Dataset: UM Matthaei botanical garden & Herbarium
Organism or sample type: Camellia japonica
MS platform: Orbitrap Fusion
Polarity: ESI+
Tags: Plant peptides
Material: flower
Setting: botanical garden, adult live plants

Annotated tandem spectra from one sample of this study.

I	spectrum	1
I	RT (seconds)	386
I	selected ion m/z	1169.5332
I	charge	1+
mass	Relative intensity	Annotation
341.0840	1
365.1047	100	C12H22NaO11+
385.0735	3
523.1266	1
727.1890	79	C26H40NaO22+
1169.5331	61	precursor
Interpretation: Likely formula C55H86O25 ([M+Na]+, ion C55H86NaO25+).
Candidates for C55H86O25 [M+Na]+, with the chance of each: Camellioside B, CC(=O)OC1C(CO)OC(OC2C(OC3CCC4(C)C(CCC5(C)C4CC=C4C6CC(C)(C)CCC6(O)C(=O)CC45C)C3(C)C)OC(C(=O)O)C(O)C2OC2OC(CO)C(O)C(O)C2OC2OC(CO)C(O)C(O)C2O)C(O)C1O (0.45); Camellidin I, CC(=O)OC12CC(C)(C)CCC1C(=O)CC1(C)C2=CCC2C3(C)CCC(OC4OC(C(=O)O)C(OC5OC(CO)C(O)C(O)C5OC5OC(CO)C(O)C(O)C5O)C(O)C4OC4OC(CO)C(O)C(O)C4O)C(C)(C)C3CCC21C (0.09); CC(=O)OC12CC(C)(C)CCC1C(=O)CC1(C)C2=CCC2C3(C)CCC(OC4OC(C(=O)O)C(O)C(OC5OC(CO)C(O)C(O)C5OC5OC(CO)C(O)C(O)C5O)C4OC4OC(CO)C(O)C(O)C4O)C(C)(C)C3CCC21C (0.05); CC(=O)OC12CC(C)(C)CCC1C(=O)CC1(C)C2=CCC2C3(C)CCC(OC4OC(C(=O)O)C(OC5OC(CO)C(OC6OC(CO)C(O)C(O)C6O)C(O)C5O)C(O)C4OC4OC(CO)C(O)C(O)C4O)C(C)(C)C3CCC21C (0.03); not listed (0.38)

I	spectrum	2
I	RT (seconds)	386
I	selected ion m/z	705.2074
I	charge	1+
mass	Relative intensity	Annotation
61.0291	5	C2H5O2+
69.0340	2
73.0290	3
81.0339	6	C5H5O+
85.0288	20	C4H5O2+
91.0392	11	C3H7O3+
97.0287	35	C5H5O2+
99.0445	3
109.0287	2
127.0390	49	C6H7O3+
133.0495	4
141.0180	30	C6H5O4+
145.0493	28	C6H9O4+
159.0286	9	C6H7O5+
163.0598	34	C6H11O5+
187.0599	100	C8H11O5+
205.0703	53	C8H13O6+
363.0926	5	C14H19O11+
Interpretation: The ion is C26H41O22+. Likely class: Organooxygen compounds.

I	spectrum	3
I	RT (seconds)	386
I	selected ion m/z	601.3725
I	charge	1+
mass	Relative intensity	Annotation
95.0859	9	C7H11+
135.1169	2	C10H15+
187.1479	4	C14H19+
189.1637	6	C14H21+
191.1794	5	C14H23+
201.1273	2	C14H17O+
201.1632	2	C15H21+
203.1429	13	C14H19O+
203.1790	3	C15H23+
215.1434	2	C15H19O+
217.1588	13	C15H21O+
217.1942	2
243.1736	2	C17H23O+
253.1949	3	C19H25+
389.3189	4
407.3295	11
425.3430	5	C29H45O2+
601.3724	100	precursor
Interpretation: The ion is C35H53O8+.

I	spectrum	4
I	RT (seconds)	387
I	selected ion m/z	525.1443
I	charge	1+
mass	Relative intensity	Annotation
61.0291	12	C2H5O2+
69.0341	25	C4H5O+
81.0340	94	C5H5O+
85.0288	52	C4H5O2+
91.0393	25	C3H7O3+
97.0287	68	C5H5O2+
99.0444	23	C5H7O2+
109.0286	49	C6H5O2+
113.0234	7	C5H5O3+
127.0390	100	C6H7O3+
141.0182	50	C6H5O4+
145.0493	24	C6H9O4+
159.0284	9	C6H7O5+
163.0601	10	C6H11O5+
173.0443	29	C7H9O5+
181.0493	22	C9H9O4+
187.0599	62	C8H11O5+
363.0905	10
Interpretation: Best ion formula, uncertain: C20H29O16+.

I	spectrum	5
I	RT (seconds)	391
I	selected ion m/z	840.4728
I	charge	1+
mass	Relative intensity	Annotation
73.0291	6	C3H5O2+
81.0341	6	C5H5O+
91.8879	5
95.0860	20	C7H11+
109.0286	5	C6H5O2+
127.0392	14	C6H7O3+
133.0496	14	C5H9O4+
145.0496	12	C6H9O4+
187.0600	44	C8H11O5+
203.1788	6	C15H23+
205.0706	98	C8H13O6+
309.1177	6	C12H21O9+
313.2524	8	C22H33O+
407.3308	100	C29H43O+
425.3405	16	C29H45O2+
703.0605	7
Interpretation: Likely formula C43H66O15 ([M+NH4]+, ion C43H70NO15+).

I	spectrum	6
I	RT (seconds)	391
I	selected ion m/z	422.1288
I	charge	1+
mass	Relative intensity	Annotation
60.0451	13	C2H6NO+
69.0343	7	C4H5O+
73.0293	9	C3H5O2+
84.0453	7	C4H6NO+
85.0289	22	C4H5O2+
97.0289	17	C5H5O2+
109.0290	12	C6H5O2+
127.0390	35	C6H7O3+
133.0499	8	C5H9O4+
141.0185	8	C6H5O4+
145.0494	23	C6H9O4+
158.0447	83	C6H8NO4+
176.0555	24	C6H10NO5+
187.0597	39	C8H11O5+
200.0554	20	C8H10NO5+
205.0709	17	C8H13O6+
218.0656	100	C8H12NO6+
422.1286	28	precursor
Interpretation: Best ion formula, uncertain: C16H24NO12+.

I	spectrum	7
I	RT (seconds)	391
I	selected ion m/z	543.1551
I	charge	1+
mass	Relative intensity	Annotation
61.0291	9	C2H5O2+
73.0289	10	C3H5O2+
81.0343	6	C5H5O+
85.0289	17	C4H5O2+
91.0393	10	C3H7O3+
97.0288	15	C5H5O2+
109.0284	11	C6H5O2+
127.0389	50	C6H7O3+
133.0495	27	C5H9O4+
141.0175	20	C6H5O4+
145.0498	20	C6H9O4+
163.0600	13	C6H11O5+
187.0600	78	C8H11O5+
205.0705	100	C8H13O6+
337.7654	4
337.7976	5
376.7694	4
409.4220	4
Interpretation: The ion is C20H31O17+.

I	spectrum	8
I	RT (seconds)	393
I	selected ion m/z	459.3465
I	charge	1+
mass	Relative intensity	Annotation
99.0444	5	C5H7O2+
125.0596	7	C7H9O2+
189.1641	14	C14H21+
201.1635	6	C15H21+
207.1740	38	C14H23O+
233.1531	6	C15H21O2+
237.1480	8	C14H21O3+
239.1638	5	C14H23O3+
243.2099	6	C18H27+
279.2101	7
297.2209	17	C21H29O+
315.2310	31	C21H31O2+
333.2422	28	C21H33O3+
337.7138	5
397.3120	12
423.3253	7	C29H43O2+ (loss of 2 H2O)
441.3337	20
459.3461	100	precursor
Interpretation: The ion is C29H47O4+.

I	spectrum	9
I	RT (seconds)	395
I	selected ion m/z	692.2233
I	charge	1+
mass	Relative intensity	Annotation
56.0606	3
71.8917	3
73.0290	8	C3H5O2+
81.0343	4	C5H5O+
85.0288	11	C4H5O2+
97.0286	31	C5H5O2+
109.0289	6	C6H5O2+
115.0390	15	C5H7O3+
118.9629	3
127.0389	29	C6H7O3+
133.0494	8	C5H9O4+
141.0178	18	C6H5O4+
145.0373	4
145.0494	13	C6H9O4+
159.0286	7	C6H7O5+
187.0598	100	C8H11O5+
205.0705	57	C8H13O6+
540.5123	4
Interpretation: Best ion formula, uncertain: C25H42NO21+.

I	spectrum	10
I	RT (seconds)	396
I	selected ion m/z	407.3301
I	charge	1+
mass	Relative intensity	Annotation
95.0858	62	C7H11+
109.1013	3	C8H13+
123.1169	2
135.1166	3	C10H15+
175.1479	3	C13H19+
187.1484	4	C14H19+
189.1636	5	C14H21+
191.1796	3	C14H23+
201.1636	6	C15H21+
203.1427	7	C14H19O+
203.1792	6	C15H23+
217.1586	10	C15H21O+
255.1741	3	C18H23O+
257.1887	4
271.2054	3	C19H27O+
313.2519	19	C22H33O+ (loss of C7H10)
389.3200	10	C29H41+ (loss of H2O)
407.3301	100	precursor
Interpretation: The ion is C29H43O+.

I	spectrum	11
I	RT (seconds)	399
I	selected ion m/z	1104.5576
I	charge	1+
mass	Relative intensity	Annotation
85.0290	5	C4H5O2+
95.0859	6	C7H11+
97.0287	35	C5H5O2+
115.0391	14	C5H7O3+
127.0389	21	C6H7O3+
133.0495	8	C5H9O4+
141.0181	12	C6H5O4+
187.0598	100	C8H11O5+
191.1791	7	C14H23+
205.0704	65	C8H13O6+
211.0591	5
229.0706	4	C10H13O6+
273.0601	5	C11H13O8+
309.0815	3
363.0915	6	C14H19O11+
389.3191	4	C29H41+
407.3299	44	C29H43O+
425.3405	22	C29H45O2+
Interpretation: Likely formula C53H82O23 ([M+NH4]+, ion C53H86NO23+).

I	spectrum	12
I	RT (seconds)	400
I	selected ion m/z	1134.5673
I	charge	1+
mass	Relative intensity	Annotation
85.0288	5	C4H5O2+
95.0858	3
97.0287	4	C5H5O2+
109.0286	3
115.0390	2
127.0390	11	C6H7O3+
133.0495	9	C5H9O4+
141.0179	3
145.0494	8	C6H9O4+
169.0496	2
187.0599	29	C8H11O5+
191.1788	2
205.0704	100	C8H13O6+
319.1014	6	C13H19O9+
363.0917	6	C14H19O11+
381.1014	4
407.3302	20	C29H43O+
425.3407	8	C29H45O2+
Interpretation: Likely formula C54H84O24 ([M+NH4]+, ion C54H88NO24+). Likely class: Prenol lipids.

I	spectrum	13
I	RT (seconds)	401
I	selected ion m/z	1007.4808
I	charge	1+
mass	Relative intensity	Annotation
75.8972	2
90.0683	3
135.8838	3
203.0525	30	C6H12NaO6+
258.2981	3
289.1457	3
323.0740	5	C13H16NaO8+
337.7233	5
337.7612	8
341.0841	10	C13H18NaO9+
385.0718	31	C23H13O6+
453.0400	3
565.1366	100	C20H30NaO17+
745.7111	4
1007.4825	40	precursor
Interpretation: The ion is C49H76NaO20+.

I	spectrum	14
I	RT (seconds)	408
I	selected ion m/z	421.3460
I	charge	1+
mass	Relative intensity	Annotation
81.0707	14	C6H9+
95.0862	26	C7H11+
137.1330	21	C10H17+
149.1331	16	C11H17+
163.1484	18	C12H19+
173.1333	17	C13H17+
187.1488	18	C14H19+
203.1799	26	C15H23+
213.1642	17	C16H21+
231.1750	15	C16H23O+
239.1799	19	C18H23+
257.1904	17	C18H25O+
269.1896	15	C19H25O+
271.2066	23	C19H27O+
283.2057	14	C20H27O+
393.3536	14
403.3378	19
421.3466	100	precursor
Interpretation: The ion is C30H45O+.

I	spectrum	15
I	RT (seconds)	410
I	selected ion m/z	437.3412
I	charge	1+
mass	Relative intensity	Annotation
95.0860	13	C7H11+
109.1012	6	C8H13+
121.1016	6	C9H13+
135.1167	8	C10H15+
137.1325	10	C10H17+
149.1326	8	C11H17+
189.1271	9	C13H17O+
191.1427	7	C13H19O+
191.1795	31	C14H23+
203.1792	6	C15H23+
205.1587	10	C14H21O+
217.1588	8	C15H21O+
219.1742	6	C15H23O+
233.1534	8	C15H21O2+
247.1698	8	C16H23O2+
395.3311	6	C28H43O+ (loss of C2H2O)
419.3301	6	C30H43O+ (loss of H2O)
437.3411	100	precursor
Interpretation: The ion is C30H45O2+.

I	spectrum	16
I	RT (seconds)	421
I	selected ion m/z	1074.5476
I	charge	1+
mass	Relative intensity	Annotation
85.0288	8	C4H5O2+
91.0395	3
97.0288	9	C5H5O2+
115.0394	6	C5H7O3+
127.0388	5	C6H7O3+
133.0494	6	C5H9O4+
141.0183	10	C6H5O4+
145.0491	10	C6H9O4+
163.0599	17	C6H11O5+
199.1419	2
203.1423	3
255.1739	3
257.1921	3
339.0917	4	C12H19O11+
407.3301	88	C29H43O+
425.3407	100	C29H45O2+
601.3733	24	C35H53O8+
763.4261	19	C41H63O13+
Interpretation: Likely formula C52H80O22 ([M+NH4]+, ion C52H84NO22+).

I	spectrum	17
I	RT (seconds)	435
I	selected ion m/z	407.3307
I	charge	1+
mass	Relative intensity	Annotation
95.0858	10	C7H11+
119.0857	7	C9H11+
135.1169	5	C10H15+
147.1166	7	C11H15+
161.1328	8	C12H17+
175.1480	25	C13H19+
187.1478	5	C14H19+
189.1636	11	C14H21+
191.1796	8	C14H23+
201.1637	6	C15H21+
203.1426	32	C14H19O+
203.1793	26	C15H23+
205.1584	7	C14H21O+
217.1585	44	C15H21O+
217.1943	6	C16H25+
379.3344	5
389.3201	9	C29H41+ (loss of H2O)
407.3301	100	precursor
Interpretation: Best ion formula, uncertain: C29H43O+. May be an in-source fragment.

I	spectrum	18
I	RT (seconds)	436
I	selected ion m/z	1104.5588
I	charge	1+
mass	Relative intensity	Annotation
85.0289	20	C4H5O2+
91.0394	21	C3H7O3+
97.0288	13	C5H5O2+
127.0388	43	C6H7O3+
141.0181	36	C6H5O4+
145.0493	46	C6H9O4+
159.0282	10	C6H7O5+
163.0601	100	C6H11O5+
203.1431	8	C14H19O+
217.1587	11	C15H21O+
303.0712	11	C12H15O9+
321.0813	21	C12H17O10+
339.0910	23
407.3298	61	C29H43O+
425.3401	16	C29H45O2+
601.3829	7
914.4223	6	C40H68NO22+
1047.1293	7
Interpretation: Likely formula C53H82O23 ([M+NH4]+, ion C53H86NO23+).
Candidates for C53H82O23 [M+NH4]+, with the chance of each: CC1(C)CCC2=C(C1)C1=CCC3C4(C)CCC(OC5OC(C(=O)O)C(O)C(OC6OC(CO)C(O)C(O)C6OC6OC(CO)C(O)C(O)C6O)C5OC5OC(CO)C(O)C(O)C5O)C(C)(C)C4CCC3(C)C1(C)CC2=O (0.21); not listed (0.79)

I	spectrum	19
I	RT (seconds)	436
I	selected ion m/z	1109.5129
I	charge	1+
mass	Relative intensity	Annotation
190.8047	6
222.9290	6
237.0691	6
337.7871	14
343.0633	7	C12H16NaO10+
344.0404	6
365.1045	100	C12H22NaO11+
365.1486	7
486.9973	5	C15H12NaO17+
595.1625	6
615.8510	7
648.8087	6
685.1782	90	C24H38NaO21+
745.9056	9
827.6756	7
859.4205	7	C38H67O21+
1083.2513	7
1109.5104	88	precursor
Interpretation: Likely formula C53H82O23 ([M+Na]+, ion C53H82NaO23+). Likely class: Prenol lipids. This ion alone may not settle the call.

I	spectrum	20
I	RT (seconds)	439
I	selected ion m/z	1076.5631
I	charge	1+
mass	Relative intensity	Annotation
85.0289	31	C4H5O2+
91.0394	11	C3H7O3+
97.0288	27	C5H5O2+
115.0393	19	C5H7O3+
127.0389	36	C6H7O3+
133.0497	21	C5H9O4+
141.0181	57	C6H5O4+
145.0493	53	C6H9O4+
159.0285	23	C6H7O5+
163.0599	100	C6H11O5+
241.0718	8	C11H13O6+
259.0807	10	C11H15O7+
273.0600	13	C11H13O8+
295.1007	8
321.0815	10	C12H17O10+
339.0909	18
391.3350	15	C29H43+
409.3466	62	C29H45O+
Interpretation: Likely formula C52H82O22 ([M+NH4]+, ion C52H86NO22+).

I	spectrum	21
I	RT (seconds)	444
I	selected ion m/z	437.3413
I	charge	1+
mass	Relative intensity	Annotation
95.0857	9	C7H11+
107.0858	9	C8H11+
137.1322	7	C10H17+
147.1168	7	C11H15+
161.1327	8	C12H17+
185.1322	10	C14H17+
187.1483	8	C14H19+
189.1639	12	C14H21+
191.1786	7	C14H23+
199.1477	8	C15H19+
201.1637	7	C15H21+
203.1793	8	C15H23+
211.1486	7	C16H19+
215.1437	10	C15H19O+
217.1578	7	C15H21O+
229.1587	13	C16H21O+
419.3309	29	C30H43O+ (loss of H2O)
437.3418	100	precursor
Interpretation: The ion is C30H45O2+.

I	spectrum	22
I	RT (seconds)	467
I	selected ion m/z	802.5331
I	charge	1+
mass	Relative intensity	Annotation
79.0547	2
81.0702	3
86.0968	36	C5H12N+
93.0704	3
95.0859	2
109.1017	2
121.1015	3
135.1172	2
146.9816	100	C2H5NaO4P+
164.9926	2
184.0732	30
277.0337	3
463.2211	3
465.2331	3
597.4861	18
619.4679	93
743.4606	33	C41H69NaO8P+ (loss of C3H9N)
802.5363	37	precursor
Interpretation: [M+Na]+ of PC 36:5, C44H78NO8P.

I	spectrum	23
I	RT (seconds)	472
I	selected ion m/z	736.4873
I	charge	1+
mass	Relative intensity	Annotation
67.0549	9	C5H7+
74.0971	14	C4H12N+
79.0547	8	C6H7+
81.0703	12	C6H9+
93.0704	10	C7H9+
95.0860	9	C7H11+
107.0858	9	C8H11+
109.1013	7	C8H13+
119.0855	6	C9H11+
121.1011	14	C9H13+
131.0851	4	C10H11+
135.1167	5	C10H15+
145.1011	4
149.1317	5	C11H17+
184.0727	5	C5H15NO4P+
261.2213	5	C18H29O+
304.2632	6	C20H34NO+
595.4715	100	C39H63O4+
Interpretation: The ion is C41H71NO8P+.

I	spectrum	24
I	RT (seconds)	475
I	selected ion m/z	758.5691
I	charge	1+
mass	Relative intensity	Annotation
124.9997	2
149.0442	1
164.0076	2
167.0554	2
184.0731	100	C5H15NO4P+
225.0427	2
239.0946	4
285.0098	1
299.0611	12
344.9763	1
355.0701	3
359.0278	7
415.0357	3
429.0892	3
503.1067	3
617.4487	2
758.5737	12	precursor
Interpretation: PC 34:2, C42H80NO8P, [M+H]+; phosphatidylcholine by its class-specific fragments.

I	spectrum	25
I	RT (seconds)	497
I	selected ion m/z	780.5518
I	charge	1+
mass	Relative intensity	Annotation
124.9997	2
146.9816	34	C2H5NaO4P+
151.0750	1
184.0731	95
465.2411	3
502.3285	1
524.3174	1
575.5028	22
597.4844	73
721.4763	53	C39H71NaO8P+ (loss of C3H9N)
780.5519	100	precursor
Interpretation: The ion is C42H80NNaO8P+.

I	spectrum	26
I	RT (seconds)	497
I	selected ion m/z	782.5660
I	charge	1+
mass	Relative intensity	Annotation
57.0706	2
71.0735	2
71.0861	2
81.0703	2
83.0860	2
86.0969	33	C5H12N+
95.0858	4
97.1014	2
109.1015	2
135.1165	2
146.9816	100	C2H5NaO4P+
184.0730	17
265.2513	2
467.2504	4
577.5183	26
599.4999	58	C37H68NaO4+
723.4921	27	C39H73NaO8P+ (loss of C3H9N)
782.5654	25	precursor
Interpretation: [M+Na]+ of PC 34:1, C42H82NO8P.
